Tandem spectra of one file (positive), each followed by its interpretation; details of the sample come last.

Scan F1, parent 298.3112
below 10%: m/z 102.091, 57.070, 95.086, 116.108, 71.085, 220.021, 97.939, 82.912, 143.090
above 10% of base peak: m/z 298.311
The ion is C19H40NO+. Eluted at 7.1 min. Collision energy 30.
Chance of each structure for C19H39NO [M+H]+: 21% nonadecanamide, CCCCCCCCCCCCCCCCCCC(N)=O | 79% none of these

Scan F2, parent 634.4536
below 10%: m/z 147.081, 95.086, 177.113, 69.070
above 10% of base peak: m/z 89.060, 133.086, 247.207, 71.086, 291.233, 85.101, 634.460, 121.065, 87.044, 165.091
Fragment formulas: 247.207 C17H27O+, 133.086 C6H13O3+, 89.060 C4H9O2+, 71.086 C5H11+. Formula C33H60O10, ion [M+NH4]+. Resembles Nonoxynol-9 (CCCCCCCCCc1ccc(OCCOCCOCCOCCOCCOCCOCCOCCOCCO)cc1) but not peak for peak; possibly an isomer. Belongs to Benzenoids / Phenol ethers. Eluted at 7.0 min. Collision energy 30.

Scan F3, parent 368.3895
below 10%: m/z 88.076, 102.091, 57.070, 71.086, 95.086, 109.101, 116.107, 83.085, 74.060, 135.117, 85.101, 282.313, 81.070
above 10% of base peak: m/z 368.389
Peaks explained: 109.101 C8H13+, 102.091 C5H12NO+, 95.086 C7H11+, 88.076 C4H10NO+, 71.086 C5H11+, 57.070 C4H9+. C24H50NO+; most likely C24H49NO as [M+H]+. No structure assigned. Eluted at 7.0 min. Collision energy 30.
Chance of each structure for C24H49NO [M+H]+: 39% tetracosanamide, CCCCCCCCCCCCCCCCCCCCCCCC(N)=O | 61% none of these

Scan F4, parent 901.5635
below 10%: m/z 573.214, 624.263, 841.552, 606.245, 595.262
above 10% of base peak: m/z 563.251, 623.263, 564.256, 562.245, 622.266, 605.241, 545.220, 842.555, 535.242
Unknown. Eluted at 6.9 min. Collision energy 30.

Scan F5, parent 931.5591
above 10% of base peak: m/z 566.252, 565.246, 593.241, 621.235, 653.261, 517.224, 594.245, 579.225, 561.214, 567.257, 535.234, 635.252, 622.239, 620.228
Not annotated. Eluted at 7.1 min. Collision energy 30.

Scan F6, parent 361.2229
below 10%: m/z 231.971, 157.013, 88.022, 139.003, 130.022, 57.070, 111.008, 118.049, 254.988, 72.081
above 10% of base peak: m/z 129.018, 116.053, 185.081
Assigned ions: 185.081 C9H13O4+, 157.013 C6H5O5+, 129.018 C5H5O4+. C18H33O7+; most likely C18H32O7 as [M+H]+. No structure assigned. Eluted at 7.0 min. Collision energy 30.
Chance of each structure for C18H32O7 [M+H]+: 19% Tributyl citrate, CCCCOC(=O)CC(O)(CC(=O)OCCCC)C(=O)OCCCC | 4% dibutyl 2-(1-butylperoxyethenyl)-2-hydroxybutanedioate, C=C(OOCCCC)C(O)(CC(=O)OCCCC)C(=O)OCCCC | 77% none of these

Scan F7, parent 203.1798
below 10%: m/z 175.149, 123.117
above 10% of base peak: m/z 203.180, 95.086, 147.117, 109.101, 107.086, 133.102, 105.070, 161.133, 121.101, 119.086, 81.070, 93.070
Fragment formulas: 147.117 C11H15+, 95.086 C7H11+. The ion is C15H23+. Eluted at 7.1 min. Collision energy 30.

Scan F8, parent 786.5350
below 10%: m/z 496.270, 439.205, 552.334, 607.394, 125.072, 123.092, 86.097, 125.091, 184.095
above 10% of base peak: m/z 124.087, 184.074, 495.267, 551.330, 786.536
Unknown. Eluted at 7.5 min. Collision energy 30.

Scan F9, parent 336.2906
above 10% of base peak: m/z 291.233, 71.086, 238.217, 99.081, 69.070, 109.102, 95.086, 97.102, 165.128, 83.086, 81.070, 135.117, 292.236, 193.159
C21H38NO2+; most likely C21H37NO2 as [M+H]+. No structure assigned. Eluted at 7.5 min. Collision energy 30.

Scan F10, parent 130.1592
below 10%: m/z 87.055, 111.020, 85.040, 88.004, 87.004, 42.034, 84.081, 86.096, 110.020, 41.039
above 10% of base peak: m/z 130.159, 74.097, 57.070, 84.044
The ion is C8H20N+. Eluted at 7.4 min. Collision energy 30.

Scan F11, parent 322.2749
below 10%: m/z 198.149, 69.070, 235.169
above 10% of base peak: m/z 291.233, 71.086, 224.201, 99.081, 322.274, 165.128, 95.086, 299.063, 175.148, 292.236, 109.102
C20H36NO2+; most likely C20H35NO2 as [M+H]+. No structure assigned. Likely class: Fatty Acyls. Eluted at 7.3 min. Collision energy 30.
Chance of each structure for C20H35NO2 [M+H]+: 10% CCCCCc1cc(C)c(CCCCCCCCC(=O)NC)o1 (in silico) | 90% none of these

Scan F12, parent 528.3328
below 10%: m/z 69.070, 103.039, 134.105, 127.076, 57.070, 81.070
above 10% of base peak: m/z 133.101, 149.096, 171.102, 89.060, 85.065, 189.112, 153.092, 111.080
Fragment formulas: 171.102 C9H15O3+, 149.096 C10H13O+, 133.101 C10H13+, 85.065 C5H9O+. Ion formula probably C31H46NO6+. Eluted at 7.1 min. Collision energy 30.

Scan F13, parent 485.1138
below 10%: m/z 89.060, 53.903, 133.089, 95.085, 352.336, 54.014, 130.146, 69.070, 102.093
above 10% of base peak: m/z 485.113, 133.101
The ion is C23H21F3N2NaO3S+. This ion alone may not settle the call. Eluted at 7.3 min. Collision energy 30.

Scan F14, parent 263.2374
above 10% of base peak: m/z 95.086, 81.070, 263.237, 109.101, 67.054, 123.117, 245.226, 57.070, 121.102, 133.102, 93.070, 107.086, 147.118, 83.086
The ion is C18H31O+. Likely class: Fatty Acyls. Eluted at 7.2 min. Collision energy 30.

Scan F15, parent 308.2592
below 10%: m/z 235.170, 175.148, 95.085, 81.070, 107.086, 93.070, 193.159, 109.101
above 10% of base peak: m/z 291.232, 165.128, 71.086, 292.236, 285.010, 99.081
The ion is C19H34NO2+. Eluted at 7.1 min. Collision energy 30.

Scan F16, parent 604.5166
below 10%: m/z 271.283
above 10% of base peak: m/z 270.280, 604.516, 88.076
Formula only (level 4): ion C34H70NO7+; adduct uncertain. Eluted at 7.4 min. Collision energy 30.

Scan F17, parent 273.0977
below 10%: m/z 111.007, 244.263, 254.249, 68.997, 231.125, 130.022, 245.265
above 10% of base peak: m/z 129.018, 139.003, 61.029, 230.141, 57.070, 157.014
Fragment formulas: 129.018 C5H5O4+, 61.029 C2H5O2+. The ion is C12H17O7+. Likely class: Carboxylic acids and derivatives. Eluted at 7.0 min. Collision energy 30.

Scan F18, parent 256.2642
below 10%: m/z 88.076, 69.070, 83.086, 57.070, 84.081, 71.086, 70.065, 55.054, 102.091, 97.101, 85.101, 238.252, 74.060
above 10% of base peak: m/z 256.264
[M+H]+ of C16H33NO. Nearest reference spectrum Palmitamide, C(CCCCCCCCCCCC)CCC(N)=O; the fit is partial, so an isomer is as likely. Lipid shorthand: FA 16:0 amide. The spectrum does not place double bonds or branches. Compound class: Fatty Acyls. Eluted at 6.9 min. Collision energy 30.

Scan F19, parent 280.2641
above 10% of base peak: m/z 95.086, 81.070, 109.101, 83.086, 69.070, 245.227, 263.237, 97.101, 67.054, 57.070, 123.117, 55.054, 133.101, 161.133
Main product ions: 109.101 C8H13+, 95.086 C7H11+, 81.070 C6H9+. The ion is C18H34NO+. Likely class: Fatty Acyls. Eluted at 7.2 min. Collision energy 30.

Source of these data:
Acquired on: Thermo Orbitrap Exploris 120
Study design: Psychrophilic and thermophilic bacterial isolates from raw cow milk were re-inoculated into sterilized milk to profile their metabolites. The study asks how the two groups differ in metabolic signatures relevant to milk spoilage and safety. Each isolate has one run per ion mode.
Method: positive ion mode
Treatment: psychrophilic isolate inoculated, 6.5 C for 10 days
Material: sterilized milk culture
Group: psychrophile
Strain: isolate A40
Project: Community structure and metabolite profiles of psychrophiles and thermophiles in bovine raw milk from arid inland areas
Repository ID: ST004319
